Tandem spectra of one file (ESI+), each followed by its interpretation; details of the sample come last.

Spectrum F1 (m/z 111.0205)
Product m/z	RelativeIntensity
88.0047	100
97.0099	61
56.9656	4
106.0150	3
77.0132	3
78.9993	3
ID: Not annotated. It comes off at 121 s.

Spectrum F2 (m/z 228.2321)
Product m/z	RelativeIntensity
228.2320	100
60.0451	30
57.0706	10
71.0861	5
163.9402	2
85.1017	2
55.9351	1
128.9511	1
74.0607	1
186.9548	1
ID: Peaks explained: 85.1017 C6H13+, 71.0861 C5H11+, 60.0451 C2H6NO+, 57.0706 C4H9+. C14H30NO+; most likely C14H29NO as [M+H]+. No structure assigned. It comes off at 123 s.
Candidates for C14H29NO [M+H]+, with the chance of each: N-dodecylacetamide, CCCCCCCCCCCCNC(C)=O (0.48) | something else (0.52)

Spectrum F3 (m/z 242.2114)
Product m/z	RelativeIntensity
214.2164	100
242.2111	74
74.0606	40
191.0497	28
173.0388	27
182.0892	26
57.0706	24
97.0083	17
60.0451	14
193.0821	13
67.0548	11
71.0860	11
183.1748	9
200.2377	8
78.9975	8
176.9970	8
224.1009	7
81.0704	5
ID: Peaks explained: 214.2164 C13H28NO+, 74.0606 C3H8NO+, 71.0860 C5H11+, 67.0548 C5H7+, 60.0451 C2H6NO+, 57.0706 C4H9+. Ion formula C14H28NO2+; adduct and structure open. It comes off at 125 s.

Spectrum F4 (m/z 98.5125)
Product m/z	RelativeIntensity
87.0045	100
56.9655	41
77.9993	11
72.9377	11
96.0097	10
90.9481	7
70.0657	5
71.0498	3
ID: Not annotated. It comes off at 126 s.

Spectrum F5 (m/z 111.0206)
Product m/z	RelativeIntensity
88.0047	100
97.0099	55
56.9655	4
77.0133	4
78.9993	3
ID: Unassigned. It comes off at 132 s.

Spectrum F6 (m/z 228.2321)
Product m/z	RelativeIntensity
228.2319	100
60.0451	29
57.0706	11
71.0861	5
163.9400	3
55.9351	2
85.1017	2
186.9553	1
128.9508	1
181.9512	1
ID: Peaks explained: 85.1017 C6H13+, 71.0861 C5H11+, 60.0451 C2H6NO+, 57.0706 C4H9+. C14H30NO+; most likely C14H29NO as [M+H]+. No structure assigned. It comes off at 134 s.
Candidates for C14H29NO [M+H]+, with the chance of each: N-dodecylacetamide, CCCCCCCCCCCCNC(C)=O (0.48) | something else (0.52)

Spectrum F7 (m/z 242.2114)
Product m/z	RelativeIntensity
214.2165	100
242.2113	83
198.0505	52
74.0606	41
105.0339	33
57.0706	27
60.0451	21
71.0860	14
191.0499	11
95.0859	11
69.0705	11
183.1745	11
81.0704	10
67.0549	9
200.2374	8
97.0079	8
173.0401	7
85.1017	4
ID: Ion formula C14H28NO2+; adduct and structure open. It comes off at 136 s.

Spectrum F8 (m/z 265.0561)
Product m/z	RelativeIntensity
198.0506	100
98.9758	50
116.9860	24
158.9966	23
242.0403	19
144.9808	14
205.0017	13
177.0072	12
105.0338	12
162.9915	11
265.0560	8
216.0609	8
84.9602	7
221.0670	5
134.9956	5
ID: Not annotated. It comes off at 137 s.

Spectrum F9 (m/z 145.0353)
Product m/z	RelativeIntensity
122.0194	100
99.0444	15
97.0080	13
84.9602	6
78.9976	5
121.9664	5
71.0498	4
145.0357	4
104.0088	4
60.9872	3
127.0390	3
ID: No confident match or formula. It comes off at 140 s.

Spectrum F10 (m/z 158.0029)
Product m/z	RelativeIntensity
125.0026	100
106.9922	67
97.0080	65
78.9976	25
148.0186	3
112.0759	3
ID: Unassigned. It comes off at 141 s.

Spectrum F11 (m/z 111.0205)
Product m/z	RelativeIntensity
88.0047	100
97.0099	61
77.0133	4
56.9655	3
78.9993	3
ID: No annotation. It comes off at 144 s.

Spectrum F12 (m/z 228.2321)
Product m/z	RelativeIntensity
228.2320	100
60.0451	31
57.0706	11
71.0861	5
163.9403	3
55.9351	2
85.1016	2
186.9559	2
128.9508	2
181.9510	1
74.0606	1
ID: Fragment formulas: 85.1016 C6H13+, 71.0861 C5H11+, 60.0451 C2H6NO+, 57.0706 C4H9+. C14H30NO+; most likely C14H29NO as [M+H]+. No structure assigned. It comes off at 146 s.
Candidates for C14H29NO [M+H]+, with the chance of each: N-dodecylacetamide, CCCCCCCCCCCCNC(C)=O (0.48) | something else (0.52)

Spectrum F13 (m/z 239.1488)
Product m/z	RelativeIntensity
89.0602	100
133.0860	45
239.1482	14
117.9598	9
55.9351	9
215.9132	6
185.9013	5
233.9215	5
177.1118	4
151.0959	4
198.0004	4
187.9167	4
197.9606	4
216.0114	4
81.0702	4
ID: Fragments: 177.1118 C8H17O4+, 133.0860 C6H13O3+, 89.0602 C4H9O2+. Ion formula C10H23O6+; adduct and structure open. Class: Organooxygen compounds. Possibly formed in the source. It comes off at 147 s.

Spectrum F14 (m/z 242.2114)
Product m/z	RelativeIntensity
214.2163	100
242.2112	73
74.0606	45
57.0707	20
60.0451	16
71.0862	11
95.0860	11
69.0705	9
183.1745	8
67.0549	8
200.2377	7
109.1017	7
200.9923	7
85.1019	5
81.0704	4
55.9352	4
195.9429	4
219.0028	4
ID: Assigned ions: 214.2163 C13H28NO+, 74.0606 C3H8NO+, 57.0707 C4H9+. Ion formula C14H28NO2+; adduct and structure open. It comes off at 149 s.

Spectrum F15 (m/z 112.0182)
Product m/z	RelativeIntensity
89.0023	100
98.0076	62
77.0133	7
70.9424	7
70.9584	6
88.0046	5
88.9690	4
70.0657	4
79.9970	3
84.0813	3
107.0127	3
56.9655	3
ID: Unknown. It comes off at 149 s.

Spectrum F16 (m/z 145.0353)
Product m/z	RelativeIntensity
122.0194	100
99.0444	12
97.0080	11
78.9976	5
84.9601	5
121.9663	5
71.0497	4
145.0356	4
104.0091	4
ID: No annotation. It comes off at 151 s.

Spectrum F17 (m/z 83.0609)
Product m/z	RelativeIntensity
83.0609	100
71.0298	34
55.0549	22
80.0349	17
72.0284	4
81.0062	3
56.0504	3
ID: No confident match or formula. It comes off at 159 s.

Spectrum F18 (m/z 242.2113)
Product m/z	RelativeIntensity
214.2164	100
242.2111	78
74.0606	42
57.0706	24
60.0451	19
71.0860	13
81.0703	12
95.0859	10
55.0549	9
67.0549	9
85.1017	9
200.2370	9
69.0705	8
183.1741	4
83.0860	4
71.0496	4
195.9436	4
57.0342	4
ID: Main product ions: 214.2164 C13H28NO+, 81.0703 C6H9+, 74.0606 C3H8NO+, 71.0860 C5H11+, 60.0451 C2H6NO+, 57.0706 C4H9+. Ion formula C14H28NO2+; adduct and structure open. It comes off at 160 s.

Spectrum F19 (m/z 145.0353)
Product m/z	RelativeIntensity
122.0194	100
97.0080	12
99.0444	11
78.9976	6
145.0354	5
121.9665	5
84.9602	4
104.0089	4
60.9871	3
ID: Not annotated. It comes off at 162 s.

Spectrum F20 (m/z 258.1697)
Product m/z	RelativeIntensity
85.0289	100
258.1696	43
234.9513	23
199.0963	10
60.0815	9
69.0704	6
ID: Fragment formulas: 199.0963 C10H15O4+, 85.0289 C4H5O2+. [M+H]+ of CAR 6:1, C13H23NO4 (rule-based lipid annotation). It comes off at 164 s.

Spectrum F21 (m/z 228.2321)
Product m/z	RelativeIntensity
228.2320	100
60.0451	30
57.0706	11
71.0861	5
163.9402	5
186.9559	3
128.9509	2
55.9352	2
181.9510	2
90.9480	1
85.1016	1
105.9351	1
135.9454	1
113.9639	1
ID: Fragments: 85.1016 C6H13+, 71.0861 C5H11+, 60.0451 C2H6NO+, 57.0706 C4H9+. C14H30NO+; most likely C14H29NO as [M+H]+. No structure assigned. It comes off at 166 s.
Candidates for C14H29NO [M+H]+, with the chance of each: N-dodecylacetamide, CCCCCCCCCCCCNC(C)=O (0.48) | something else (0.52)

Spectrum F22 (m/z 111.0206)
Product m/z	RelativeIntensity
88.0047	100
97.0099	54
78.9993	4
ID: Unassigned. It comes off at 169 s.

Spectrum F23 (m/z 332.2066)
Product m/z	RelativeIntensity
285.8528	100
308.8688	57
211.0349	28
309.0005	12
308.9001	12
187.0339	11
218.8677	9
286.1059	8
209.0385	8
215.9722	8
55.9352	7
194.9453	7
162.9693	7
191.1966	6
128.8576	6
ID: Unassigned. It comes off at 170 s.

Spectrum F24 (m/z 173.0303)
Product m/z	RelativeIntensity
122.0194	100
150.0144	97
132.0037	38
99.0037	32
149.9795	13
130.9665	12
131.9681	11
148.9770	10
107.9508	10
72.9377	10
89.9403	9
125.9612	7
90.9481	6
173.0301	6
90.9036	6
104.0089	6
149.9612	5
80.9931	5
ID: Unassigned. It comes off at 183 s.

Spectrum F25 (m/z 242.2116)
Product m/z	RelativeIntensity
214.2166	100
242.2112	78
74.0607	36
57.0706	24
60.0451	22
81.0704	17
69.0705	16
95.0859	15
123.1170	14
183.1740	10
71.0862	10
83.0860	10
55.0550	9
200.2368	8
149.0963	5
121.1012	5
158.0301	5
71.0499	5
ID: Peaks explained: 214.2166 C13H28NO+, 74.0607 C3H8NO+, 60.0451 C2H6NO+, 57.0706 C4H9+. Ion formula C14H28NO2+; adduct and structure open. It comes off at 198 s.

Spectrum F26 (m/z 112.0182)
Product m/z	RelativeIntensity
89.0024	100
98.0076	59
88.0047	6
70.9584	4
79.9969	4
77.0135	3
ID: No confident match or formula. It comes off at 206 s.

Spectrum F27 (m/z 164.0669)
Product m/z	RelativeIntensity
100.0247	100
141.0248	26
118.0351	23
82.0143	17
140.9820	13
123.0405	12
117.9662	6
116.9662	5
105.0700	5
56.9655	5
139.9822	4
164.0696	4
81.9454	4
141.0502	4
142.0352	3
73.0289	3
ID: Not annotated. It comes off at 209 s.

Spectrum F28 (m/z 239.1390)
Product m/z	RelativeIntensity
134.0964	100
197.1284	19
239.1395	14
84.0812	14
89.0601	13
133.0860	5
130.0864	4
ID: Peaks explained: 197.1284 C10H17N2O2+, 134.0964 C9H12N+, 130.0864 C6H12NO2+, 84.0812 C5H10N+. Ion formula probably C12H19N2O3+. Class: Carboxylic acids and derivatives. It comes off at 213 s.
Candidates for C12H18N2O3 [M+H]+, with the chance of each: CC(=O)NC(CCCCn1cccc1)C(=O)O (in silico) (0.17) | something else (0.83)

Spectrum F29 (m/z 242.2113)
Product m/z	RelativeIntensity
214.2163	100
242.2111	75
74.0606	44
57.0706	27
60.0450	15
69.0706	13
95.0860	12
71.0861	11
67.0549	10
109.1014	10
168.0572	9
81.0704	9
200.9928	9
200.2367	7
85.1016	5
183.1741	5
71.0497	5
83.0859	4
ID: Fragments: 214.2163 C13H28NO+, 74.0606 C3H8NO+. Ion formula C14H28NO2+; adduct and structure open. It comes off at 225 s.

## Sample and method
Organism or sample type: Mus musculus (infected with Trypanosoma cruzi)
Acquired on: Q Exactive
Method: polar C18, positive mode, Q Exactive
Extract: methanol (100%)
Treatment: carnitine
Health: acute Chagas disease
Material: blood plasma
Latitude and longitude as deposited: 35.19 N, 97.44 W
Project: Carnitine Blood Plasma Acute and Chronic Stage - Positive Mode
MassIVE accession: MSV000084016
